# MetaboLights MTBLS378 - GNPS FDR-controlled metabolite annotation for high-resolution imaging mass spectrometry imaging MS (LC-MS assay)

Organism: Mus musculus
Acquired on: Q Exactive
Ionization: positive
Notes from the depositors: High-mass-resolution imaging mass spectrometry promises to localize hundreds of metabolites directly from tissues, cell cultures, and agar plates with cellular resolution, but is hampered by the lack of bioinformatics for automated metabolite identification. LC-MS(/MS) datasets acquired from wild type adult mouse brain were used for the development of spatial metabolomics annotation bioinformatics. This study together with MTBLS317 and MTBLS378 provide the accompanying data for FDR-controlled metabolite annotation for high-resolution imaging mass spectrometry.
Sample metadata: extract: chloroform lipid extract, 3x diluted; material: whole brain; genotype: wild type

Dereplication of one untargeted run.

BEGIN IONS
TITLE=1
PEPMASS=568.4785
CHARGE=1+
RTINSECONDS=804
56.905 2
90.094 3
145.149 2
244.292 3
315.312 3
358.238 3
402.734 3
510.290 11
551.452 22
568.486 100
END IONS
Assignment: No annotation.

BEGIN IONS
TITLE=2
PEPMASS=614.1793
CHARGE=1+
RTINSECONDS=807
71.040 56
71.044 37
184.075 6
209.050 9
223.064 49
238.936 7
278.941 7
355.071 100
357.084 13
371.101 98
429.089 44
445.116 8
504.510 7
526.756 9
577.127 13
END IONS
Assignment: No confident match or formula.

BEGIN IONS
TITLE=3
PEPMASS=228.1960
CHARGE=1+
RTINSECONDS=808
60.045 4
64.000 4
69.071 5 C5H9+
71.050 5 C4H7O+
72.058 8
72.062 15
81.065 3
81.071 15 C6H9+
83.086 23 C6H11+
95.086 47 C7H11+
97.066 5 C6H9O+
97.102 30 C7H13+
109.102 33 C8H13+
111.081 7 C7H11O+
111.117 5 C8H15+
119.086 7 C9H11+
123.117 4 C9H15+
129.092 5 C7H13O2+ (C6H13N lost)
133.101 8 C10H13+ (C3H13NO2 lost)
137.096 6
149.132 4 C11H17+ (C2H9NO2 lost)
151.112 5 C10H15O+ (C3H11NO lost)
151.149 19 C11H19+ (C2H7NO2 lost)
175.148 100 C13H19+ (2 H2O + NH3 lost)
193.159 72 C13H21O+ (H2O + NH3 lost)
211.169 39 C13H23O2+ (NH3 lost)
228.197 37 C13H26NO2+ precursor
END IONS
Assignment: Composition C13H26NO2+; not identified further. (p = 1.00)

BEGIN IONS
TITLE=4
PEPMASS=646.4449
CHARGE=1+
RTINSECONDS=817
110.999 1
170.797 1
180.222 1
184.073 13 C5H15NO4P+
198.043 1
206.991 1
241.179 1 C14H25O3+
483.369 1
529.023 1
578.001 1
646.444 100 C34H65NO8P+ precursor
END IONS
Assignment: Lipid: PC 26:2 (C34H64NO8P, [M+H]+).

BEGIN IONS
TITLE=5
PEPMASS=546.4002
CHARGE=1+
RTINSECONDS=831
399.275 100 C22H39O6+
427.306 95 C24H43O6+
546.400 24 C29H56NO8+ precursor
END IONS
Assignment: Ion C29H56NO8+, likely [M+NH4]+ of C29H52O8; structure open. (p = 0.96).
Possible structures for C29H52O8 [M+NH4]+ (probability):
  0.46 CCCCCCC(=O)OCC(COC(=O)CCCC)(COC(=O)CCCC)COC(=O)CCCCCC
  0.54 something else

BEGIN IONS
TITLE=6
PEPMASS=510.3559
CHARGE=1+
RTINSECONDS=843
62.061 8 C2H8NO+
118.977 1
154.099 1
272.046 1
343.230 5
369.337 16 C23H45O3+
492.346 17 C25H51NO6P+ (H2O lost)
510.355 100 C25H53NO7P+ precursor
END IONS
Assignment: [M+H]+ of LPE 20:0, C25H52NO7P (rule-based lipid annotation). Branching and the place of the chain on the backbone are not determined.

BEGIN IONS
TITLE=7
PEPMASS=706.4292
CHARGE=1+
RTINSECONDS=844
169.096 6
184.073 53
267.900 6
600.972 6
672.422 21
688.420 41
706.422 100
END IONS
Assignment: Unassigned.

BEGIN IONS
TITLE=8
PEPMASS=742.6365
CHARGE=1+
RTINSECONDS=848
71.101 5
341.305 10 C21H41O3+
440.343 5
441.339 82 C29H45O3+
607.566 14 C39H75O4+
707.600 100 C47H79O4+ (H2O + NH3 lost)
725.613 19 C47H81O5+ (NH3 lost)
742.636 45 C47H84NO5+ precursor
END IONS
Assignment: Fragments are those of a diacylglycerol. Mass fits DG 18:0_26:6, C47H80O5, as [M+NH4]+. Chain lengths come from the fragments; sn-positions and double-bond positions are open.

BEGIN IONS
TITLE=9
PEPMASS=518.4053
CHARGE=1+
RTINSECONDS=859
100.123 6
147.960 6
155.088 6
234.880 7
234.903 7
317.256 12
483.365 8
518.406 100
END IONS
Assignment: Unassigned.

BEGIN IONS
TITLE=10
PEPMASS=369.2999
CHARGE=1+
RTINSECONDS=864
57.071 4 C4H9+
71.086 11 C5H11+
99.044 6 C5H7O2+
127.039 100 C6H7O3+
145.050 36 C6H9O4+
257.175 13 C14H25O4+
369.303 3 C22H41O4+ precursor
END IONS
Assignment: Ion C22H41O4+, likely [M+H]+ of C22H40O4; structure open. (p = 0.97)

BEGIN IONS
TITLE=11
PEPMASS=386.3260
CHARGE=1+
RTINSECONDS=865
71.087 6 C5H11+
72.063 23
74.097 5
113.133 8 C8H17+
127.039 100 C6H7O3+
145.049 50 C6H9O4+
248.799 4
257.148 6
257.174 60 C14H25O4+
340.081 4
369.299 53 C22H41O4+ (NH3 lost)
END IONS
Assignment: Ion C22H44NO4+, likely [M+NH4]+ of C22H40O4; structure open. (p = 0.94)

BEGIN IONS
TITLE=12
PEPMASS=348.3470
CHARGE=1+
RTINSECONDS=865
89.060 11
107.071 7 C4H11O3+
145.122 8 C8H17O2+
163.133 20 C8H19O3+
257.248 4
275.259 4 C16H35O3+ (C4H11N lost)
331.321 100 C20H43O3+ (NH3 lost)
END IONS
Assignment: Ion C20H46NO3+, likely [M+NH4]+ of C20H42O3; structure open. (p = 0.98).
Possible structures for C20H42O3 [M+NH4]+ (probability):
  0.39 1-[2-(2-butoxyethoxy)ethoxy]dodecane, CCCCCCCCCCCCOCCOCCOCCCC
  0.61 something else

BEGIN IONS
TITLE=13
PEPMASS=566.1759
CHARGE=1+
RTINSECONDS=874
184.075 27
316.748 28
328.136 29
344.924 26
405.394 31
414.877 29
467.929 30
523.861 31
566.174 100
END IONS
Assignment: Unassigned.

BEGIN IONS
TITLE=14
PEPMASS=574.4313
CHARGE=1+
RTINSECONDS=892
427.306 100 C24H43O6+
455.337 29 C26H47O6+
574.433 18 C31H60NO8+ precursor
END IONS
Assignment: Composition C31H60NO8+; not identified further. (p = 0.93)

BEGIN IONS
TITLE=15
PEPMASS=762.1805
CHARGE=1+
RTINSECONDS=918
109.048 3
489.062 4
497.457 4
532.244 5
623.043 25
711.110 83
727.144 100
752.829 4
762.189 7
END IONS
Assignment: Not annotated.

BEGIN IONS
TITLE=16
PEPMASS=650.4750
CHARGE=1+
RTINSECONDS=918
89.945 2
146.879 2
164.072 3 C9H10NO2+
184.074 15 C5H15NO4P+
271.146 4
312.327 6 C20H42NO+
313.193 4
313.328 5
338.343 15 C22H44NO+
339.346 10
473.031 3
481.869 3
650.474 100 C34H69NO8P+ precursor
END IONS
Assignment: Lipid: PC 26:0 (C34H68NO8P, [M+H]+). Sum composition; the individual chains are not resolved.

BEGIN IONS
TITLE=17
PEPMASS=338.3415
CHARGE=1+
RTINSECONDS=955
67.936 3
74.097 7 C4H12N+
108.055 3
303.306 4 C22H39+ (H2O + NH3 lost)
321.316 14 C22H41O+ (NH3 lost)
338.342 100 C22H44NO+ precursor
END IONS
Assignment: Ion C22H44NO+, likely [M+H]+ of C22H43NO; structure open. (p = 0.70)

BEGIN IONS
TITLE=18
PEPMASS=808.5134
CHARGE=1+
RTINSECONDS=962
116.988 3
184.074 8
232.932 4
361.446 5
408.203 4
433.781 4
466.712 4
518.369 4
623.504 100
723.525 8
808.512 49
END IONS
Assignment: [M+H]+ of PS 38:6, C44H74NO10P (rule-based lipid annotation).

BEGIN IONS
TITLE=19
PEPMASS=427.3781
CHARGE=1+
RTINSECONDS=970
72.876 4
185.118 20 C10H17O3+
203.128 100 C10H19O4+
315.253 47 C18H35O4+
427.377 18 C26H51O4+ precursor
END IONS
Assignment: Composition C26H51O4+; not identified further. (p = 0.97).
Possible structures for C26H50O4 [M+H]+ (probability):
  0.30 Dioctyl sebacate, CCCCCCCCOC(=O)CCCCCCCCC(=O)OCCCCCCCC
  0.10 bis (2ethylhexyl) sebacate, CCCCC(CC)COC(=O)CCCCCCCCC(=O)OCC(CC)CCCC
  0.60 something else

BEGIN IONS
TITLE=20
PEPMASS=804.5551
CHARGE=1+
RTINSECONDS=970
106.903 3
184.074 11
195.248 2
647.499 21
684.706 3
723.539 4 C42H76O7P+ (C4H3NO lost)
724.574 4
762.590 3
804.555 100 C46H79NO8P+ precursor
END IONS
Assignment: Level 3: PC 38:7 | C46H78NO8P | [M+H]+. Only the total of carbons and double bonds is known.

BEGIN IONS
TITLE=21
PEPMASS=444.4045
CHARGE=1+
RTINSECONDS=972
185.118 9 C10H17O3+
203.128 46 C10H19O4+
315.253 62 C18H35O4+
427.379 100 C26H51O4+ (NH3 lost)
END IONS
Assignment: Composition C26H54NO4+; not identified further. (p = 0.93)

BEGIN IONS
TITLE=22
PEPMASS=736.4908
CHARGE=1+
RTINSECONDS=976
595.474 100 C39H63O4+
723.418 5
736.501 82 C41H71NO8P+ precursor
END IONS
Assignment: phosphatidylethanolamine; PE 36:6; C41H70NO8P; [M+H]+.
